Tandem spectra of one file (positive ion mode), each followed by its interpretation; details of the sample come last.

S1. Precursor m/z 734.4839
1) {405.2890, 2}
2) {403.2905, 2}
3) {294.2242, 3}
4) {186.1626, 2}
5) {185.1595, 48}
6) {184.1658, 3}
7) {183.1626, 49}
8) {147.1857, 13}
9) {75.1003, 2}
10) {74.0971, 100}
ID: Unassigned. RT 7.9 min.

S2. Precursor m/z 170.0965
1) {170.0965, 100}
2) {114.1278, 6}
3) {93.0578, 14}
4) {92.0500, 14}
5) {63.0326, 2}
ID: Ion formula C12H12N+; adduct and structure open. Likely class: Benzene and substituted derivatives. (p = 1.00). RT 7.1 min.
Assigned peaks: 92.0500 = C6H6N+ (loss of C6H6) | 93.0578 = C6H7N+• | 170.0965 = C12H12N+ (precursor)

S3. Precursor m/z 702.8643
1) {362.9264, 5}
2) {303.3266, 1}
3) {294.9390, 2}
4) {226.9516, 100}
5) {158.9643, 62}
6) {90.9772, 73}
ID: Unknown. RT 7.5 min.

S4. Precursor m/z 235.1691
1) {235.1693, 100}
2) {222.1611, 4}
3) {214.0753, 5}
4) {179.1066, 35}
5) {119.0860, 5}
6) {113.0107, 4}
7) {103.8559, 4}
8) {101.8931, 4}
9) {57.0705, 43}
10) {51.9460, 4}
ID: Ion C15H23O2+, likely [M+H]+ of C15H22O2; structure open. (p = 0.96). RT 9.0 min.
Candidates for C15H22O2 [M+H]+, with the chance of each: 0.41 3,5-Ditert-butyl-4-hydroxybenzaldehyde, CC(C)(C)c1cc(C=O)cc(C(C)(C)C)c1O | 0.03 3,5-Di-tert-butylsalicylaldehyde, CC(C)(C)c1cc(C=O)c(O)c(C(C)(C)C)c1 | 0.56 not listed
Assigned peaks: 57.0705 = C4H9+ | 119.0860 = C9H11+ | 179.1066 = C11H15O2+ (loss of C4H8) | 235.1693 = C15H23O2+ (precursor)

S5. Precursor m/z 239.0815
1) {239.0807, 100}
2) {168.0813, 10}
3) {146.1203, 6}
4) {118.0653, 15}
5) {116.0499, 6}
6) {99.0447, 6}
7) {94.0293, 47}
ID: Ion C14H11N2O2+, likely [M+H]+ of C14H10N2O2; structure open. (p = 0.97). RT 8.1 min.
Assigned peaks: 94.0293 = C5H4NO+ | 116.0499 = C8H6N+ | 118.0653 = C8H8N+ | 168.0813 = C12H10N+ (loss of C2HNO2) | 239.0807 = C14H11N2O2+ (precursor)

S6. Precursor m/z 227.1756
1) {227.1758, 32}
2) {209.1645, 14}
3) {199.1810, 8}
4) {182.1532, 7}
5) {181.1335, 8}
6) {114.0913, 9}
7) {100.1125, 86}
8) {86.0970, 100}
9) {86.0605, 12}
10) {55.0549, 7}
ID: Ion formula C12H23N2O2+; adduct and structure open. (p = 0.99). RT 7.8 min.
Assigned peaks: 55.0549 = C4H7+ | 86.0605 = C4H8NO+ | 86.0970 = C5H12N+ | 100.1125 = C6H14N+ | 114.0913 = C6H12NO+ | 181.1335 = C10H17N2O+ (loss of C2H6O) | 199.1810 = C11H23N2O+ (loss of CO) | 209.1645 = C12H21N2O+ (loss of H2O) | 227.1758 = C12H23N2O2+ (precursor)

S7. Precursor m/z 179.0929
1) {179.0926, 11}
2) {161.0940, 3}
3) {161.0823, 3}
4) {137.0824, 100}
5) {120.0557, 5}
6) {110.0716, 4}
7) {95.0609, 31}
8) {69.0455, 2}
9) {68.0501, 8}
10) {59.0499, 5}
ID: Ion formula C8H11N4O+; adduct and structure open. (p = 1.00). RT 8.9 min.
Assigned peaks: 59.0499 = C3H7O+ | 68.0501 = C4H6N+ | 95.0609 = C5H7N2+ (loss of C3H4N2O) | 120.0557 = C6H6N3+ (loss of C2H5NO) | 137.0824 = C6H9N4+ (loss of C2H2O) | 179.0926 = C8H11N4O+ (precursor)

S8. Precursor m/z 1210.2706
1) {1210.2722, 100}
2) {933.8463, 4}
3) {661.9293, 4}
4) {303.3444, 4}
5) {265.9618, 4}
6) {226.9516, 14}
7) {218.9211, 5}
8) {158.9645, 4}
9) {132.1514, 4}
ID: No annotation. RT 7.5 min.

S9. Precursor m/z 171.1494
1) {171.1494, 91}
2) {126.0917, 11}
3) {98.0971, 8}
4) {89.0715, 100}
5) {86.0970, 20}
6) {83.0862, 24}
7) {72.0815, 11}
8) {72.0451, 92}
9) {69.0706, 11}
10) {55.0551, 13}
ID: Ion C9H19N2O+, likely [M+H]+ of C9H18N2O; structure open. (p = 0.94). RT 8.0 min.
Candidates for C9H18N2O [M+H]+, with the chance of each: 0.19 3-Cyclohexyl-1,1-dimethylurea, CN(C)C(=O)NC1CCCCC1 | 0.81 not listed
Assigned peaks: 55.0551 = C4H7+ | 69.0706 = C5H9+ | 72.0451 = C3H6NO+ (loss of C6H13N) | 72.0815 = C4H10N+ (loss of C5H9NO) | 83.0862 = C6H11+ (loss of C3H8N2O) | 86.0970 = C5H12N+ (loss of C4H7NO) | 89.0715 = C3H9N2O+ (loss of C6H10) | 98.0971 = C6H12N+ (loss of C3H7NO) | 126.0917 = C7H12NO+ (loss of C2H7N) | 171.1494 = C9H19N2O+ (precursor)

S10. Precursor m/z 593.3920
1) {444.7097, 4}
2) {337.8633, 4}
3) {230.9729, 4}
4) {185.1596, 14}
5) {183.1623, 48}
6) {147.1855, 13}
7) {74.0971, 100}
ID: No annotation. RT 7.8 min.

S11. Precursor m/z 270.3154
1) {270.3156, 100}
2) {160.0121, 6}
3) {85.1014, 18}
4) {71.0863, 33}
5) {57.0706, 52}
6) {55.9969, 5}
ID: Ion formula C18H40N+; adduct and structure open. Likely class: Organonitrogen compounds. (p = 1.00). RT 7.1 min.
Assigned peaks: 57.0706 = C4H9+ | 71.0863 = C5H11+ | 85.1014 = C6H13+ | 270.3156 = C18H40N+ (precursor)

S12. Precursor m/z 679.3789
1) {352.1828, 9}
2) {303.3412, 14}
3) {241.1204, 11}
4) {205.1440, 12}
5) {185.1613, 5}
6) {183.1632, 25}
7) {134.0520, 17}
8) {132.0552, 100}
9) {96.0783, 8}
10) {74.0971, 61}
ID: Unassigned. RT 8.0 min.

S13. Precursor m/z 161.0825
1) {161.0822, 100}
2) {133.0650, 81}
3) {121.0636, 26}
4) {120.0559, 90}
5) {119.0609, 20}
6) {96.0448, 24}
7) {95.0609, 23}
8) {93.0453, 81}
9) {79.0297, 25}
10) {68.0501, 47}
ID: Ion formula C8H9N4+; adduct and structure open. (p = 1.00). RT 8.6 min.
Assigned peaks: 68.0501 = C4H6N+ (loss of C4H3N3) | 79.0297 = C4H3N2+ (loss of C4H6N2) | 93.0453 = C5H5N2+ (loss of C3H4N2) | 95.0609 = C5H7N2+ (loss of C3H2N2) | 119.0609 = C7H7N2+ (loss of CH2N2) | 120.0559 = C6H6N3+ (loss of C2H3N) | 121.0636 = C6H7N3+• | 161.0822 = C8H9N4+ (precursor)

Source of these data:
Organism or sample type: Bacillus subtilis
Treatment: sulfamethoxazole
Data set: ChemProp2-Xenobiotic Metabolism
Repository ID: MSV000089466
